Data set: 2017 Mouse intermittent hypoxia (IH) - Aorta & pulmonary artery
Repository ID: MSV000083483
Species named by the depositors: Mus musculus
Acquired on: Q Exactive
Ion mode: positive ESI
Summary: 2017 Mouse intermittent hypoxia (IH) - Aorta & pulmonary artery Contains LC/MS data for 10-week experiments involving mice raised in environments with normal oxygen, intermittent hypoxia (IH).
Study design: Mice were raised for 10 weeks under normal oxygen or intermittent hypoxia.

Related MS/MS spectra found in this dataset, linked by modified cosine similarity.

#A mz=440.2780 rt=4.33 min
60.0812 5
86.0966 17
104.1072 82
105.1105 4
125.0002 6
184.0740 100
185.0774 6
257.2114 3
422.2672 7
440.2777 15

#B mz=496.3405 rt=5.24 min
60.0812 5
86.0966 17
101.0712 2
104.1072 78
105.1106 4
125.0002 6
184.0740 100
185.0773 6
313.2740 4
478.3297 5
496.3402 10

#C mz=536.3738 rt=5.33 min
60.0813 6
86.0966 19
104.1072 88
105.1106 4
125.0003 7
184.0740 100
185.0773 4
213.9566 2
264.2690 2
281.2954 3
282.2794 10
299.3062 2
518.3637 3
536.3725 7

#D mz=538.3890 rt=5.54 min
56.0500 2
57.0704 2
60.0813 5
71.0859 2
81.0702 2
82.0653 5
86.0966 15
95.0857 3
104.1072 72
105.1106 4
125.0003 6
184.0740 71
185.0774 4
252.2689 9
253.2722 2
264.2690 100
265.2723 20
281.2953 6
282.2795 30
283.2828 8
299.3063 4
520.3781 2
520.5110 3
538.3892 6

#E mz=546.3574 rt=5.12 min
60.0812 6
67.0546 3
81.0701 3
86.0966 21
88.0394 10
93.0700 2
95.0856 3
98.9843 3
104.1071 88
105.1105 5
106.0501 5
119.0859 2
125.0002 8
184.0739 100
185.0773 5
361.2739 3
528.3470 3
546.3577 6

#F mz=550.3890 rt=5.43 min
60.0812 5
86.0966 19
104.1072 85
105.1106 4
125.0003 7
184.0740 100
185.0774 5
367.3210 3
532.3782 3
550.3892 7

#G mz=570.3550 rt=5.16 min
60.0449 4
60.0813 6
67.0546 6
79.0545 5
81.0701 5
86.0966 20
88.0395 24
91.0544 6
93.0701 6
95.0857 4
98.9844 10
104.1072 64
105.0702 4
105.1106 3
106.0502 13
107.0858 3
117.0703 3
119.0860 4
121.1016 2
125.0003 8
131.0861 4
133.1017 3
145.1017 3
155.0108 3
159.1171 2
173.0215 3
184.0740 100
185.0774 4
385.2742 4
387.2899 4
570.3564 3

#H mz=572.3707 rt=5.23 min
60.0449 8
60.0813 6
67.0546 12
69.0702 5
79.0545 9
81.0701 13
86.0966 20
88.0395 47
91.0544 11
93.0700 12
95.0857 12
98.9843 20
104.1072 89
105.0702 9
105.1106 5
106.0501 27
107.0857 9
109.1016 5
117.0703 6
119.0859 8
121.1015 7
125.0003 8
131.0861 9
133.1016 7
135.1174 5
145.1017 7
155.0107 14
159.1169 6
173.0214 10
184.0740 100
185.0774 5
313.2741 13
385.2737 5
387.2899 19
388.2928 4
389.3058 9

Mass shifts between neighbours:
F = B +C4H6 (54.0485)
C = B +C3H4 (40.0334)
F = A +C8H14 (110.1110)
F = E +H4 (4.0316)
D = C +H2 (2.0151)
G = E +C2 (23.9976)
H = G +H2 (2.0157)

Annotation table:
B: Level 3: LPC 16:0 | C24H50NO7P | [M+H]+.
F: [M+H]+ of LPC 20:1, C28H56NO7P (rule-based lipid annotation).
C: LPC 19:1, C27H54NO7P, [M+H]+; lysophosphatidylcholine by its class-specific fragments. Double-bond position and branching are not determined.
A: Fragments are those of a lysophosphatidylcholine. Mass fits LPC 12:0, C20H42NO7P, as [M+H]+.
E: [M+H]+ of LPC 20:3, C28H52NO7P (rule-based lipid annotation).
D: Fragments are those of a lysophosphatidylcholine. Mass fits LPC 19:0, C27H56NO7P, as [M+H]+.
G: Level 3: LPC 22:5 | C30H52NO7P | [M+H]+.
H: [M+H]+ of LPC 22:4, C30H54NO7P (rule-based lipid annotation).
